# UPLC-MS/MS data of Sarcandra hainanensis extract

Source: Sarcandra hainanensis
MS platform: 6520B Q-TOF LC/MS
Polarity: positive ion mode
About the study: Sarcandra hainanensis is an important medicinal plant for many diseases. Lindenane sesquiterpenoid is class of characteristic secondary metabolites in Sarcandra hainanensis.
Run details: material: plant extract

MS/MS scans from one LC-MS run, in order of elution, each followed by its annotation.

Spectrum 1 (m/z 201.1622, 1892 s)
Intense (50-100%) at m/z 91.0550 [C7H7+] / 105.0693 [C8H9+ loss of C7H12].
Moderate (15-50%) at m/z 55.0549 [C4H7+] / 67.0558 / 77.0405 / 79.0560 / 81.0693 [C6H9+] / 95.0845 [C7H11+] / 107.0821 / 115.0543 [C9H7+ loss of C6H14] / 117.0685 [C9H9+ loss of C6H12] / 119.0837 [C9H11+ loss of C6H10] / 128.0611 / 129.0697 / 130.0749 / 131.0840 / 143.0831 / 145.0639 / 145.0970.
Faint (0-15%) at m/z 65.0383 [C5H5+] / 69.0702 [C5H9+] / 93.0701 [C7H9+] / 103.0538 [C8H7+ loss of C7H14] / 106.0725 / 109.0992 [C8H13+ loss of C7H8] / 116.0608 / 121.0983 / 127.0523 / 130.1154 / 133.1009 / 142.0691 / 156.0856 / 157.0991 [C12H13+ loss of C3H8] / 160.0885 / 184.1086 / 185.1151.
What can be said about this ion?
The ion is C15H21+.

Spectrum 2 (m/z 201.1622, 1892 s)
Intense (50-100%) at m/z 77.0383 [C6H5+] / 91.0536 [C7H7+] / 105.0692 [C8H9+ loss of C7H12] / 115.0524 [C9H7+ loss of C6H14].
Moderate (15-50%) at m/z 67.0547 [C5H7+] / 79.0552 [C6H7+] / 103.0519 / 106.0730 / 117.0683 [C9H9+ loss of C6H12] / 119.0832 / 128.0614 / 129.0678 / 143.0818.
Faint (0-15%) at m/z 55.0536 [C4H7+] / 65.0378 [C5H5+] / 68.0551 / 69.0677 / 81.0674 / 91.0992 / 92.0581 / 93.0698 [C7H9+] / 116.0605 / 127.0542 / 129.1049 / 130.0745 / 130.1039 / 131.0873 / 133.0943 / 141.0717 / 142.0763 / 144.0964 / 145.0626 / 145.1053 / 156.0904 / 157.0947 / 159.1158 [C12H15+ loss of C3H6].
Identity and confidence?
The ion is C15H21+.

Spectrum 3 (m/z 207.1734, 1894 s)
Intense (50-100%) at m/z 123.0796 [C8H11O+ loss of C6H12].
Moderate (15-50%) at m/z 69.0702 [C5H9+] / 81.0714 / 83.0502 [C5H7O+] / 95.0854 [C7H11+].
Faint (0-15%) at m/z 55.0548 [C4H7+] / 57.0708 / 67.0558 / 77.0394 / 79.0531 / 91.0540 [C7H7+] / 93.0699 [C7H9+] / 97.0659 / 105.0686 [C8H9+] / 107.0860 [C8H11+] / 109.0650 [C7H9O+ loss of C7H14] / 109.0990 / 119.0850 [C9H11+ loss of C5H12O] / 121.0982 / 124.0836 / 133.0996 / 135.1141 / 137.1324 [C10H17+ loss of C4H6O] / 147.1166 [C11H15+ loss of C3H8O] / 149.1326 / 151.1102 [C10H15O+ loss of C4H8] / 161.1331 / 165.1274 / 189.1599 / 207.1721 [precursor].
Best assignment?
The ion is C14H23O+.

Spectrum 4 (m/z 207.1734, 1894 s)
Intense (50-100%) at m/z 123.0795 [C8H11O+ loss of C6H12].
Moderate (15-50%) at m/z 55.0547 [C4H7+] / 67.0545 [C5H7+] / 69.0697 [C5H9+] / 81.0706 [C6H9+] / 83.0485 [C5H7O+] / 91.0529 [C7H7+] / 93.0684 [C7H9+] / 95.0853 [C7H11+] / 105.0685 [C8H9+].
Faint (0-15%) at m/z 53.0385 / 55.0179 [C3H3O+] / 56.0562 / 57.0719 / 77.0390 [C6H5+] / 79.0540 [C6H7+] / 81.0338 / 94.0772 / 95.0496 [C6H7O+] / 96.0871 / 97.0648 / 107.0837 [C8H11+] / 108.0579 / 108.0824 / 109.0631 [C7H9O+ loss of C7H14] / 109.0972 / 119.0823 / 119.1194 / 121.0998 / 124.0818 / 131.0801 / 133.1021 / 135.1119 / 137.1285 / 147.1173 / 151.1087.
Best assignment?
The ion is C14H23O+.

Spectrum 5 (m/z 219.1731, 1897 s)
Intense (50-100%) at m/z 55.0547 [C4H7+] / 77.0379 [C6H5+] / 79.0544 [C6H7+] / 81.0686 [C6H9+] / 91.0537 [C7H7+].
Moderate (15-50%) at m/z 67.0542 [C5H7+] / 93.0689 [C7H9+] / 103.0528 [C8H7+] / 105.0691 [C8H9+] / 106.0720 / 107.0855 [C8H11+] / 115.0526 [C9H7+] / 117.0672 / 119.0831 / 121.0628 [C8H9O+ loss of C7H14].
Faint (0-15%) at m/z 53.0367 / 57.0695 [C4H9+] / 65.0400 / 69.0311 / 69.0707 [C5H9+] / 78.0419 / 82.0739 / 92.0579 / 95.0848 [C7H11+] / 109.0626 / 116.0600 / 118.0745 / 128.0569 / 129.0669 / 130.0765 / 131.0849 / 133.1015 / 135.0792 [C9H11O+ loss of C6H12] / 143.0814 / 145.1016 / 161.0992.
Annotation?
The ion is C15H23O+. Class: Prenol lipids.
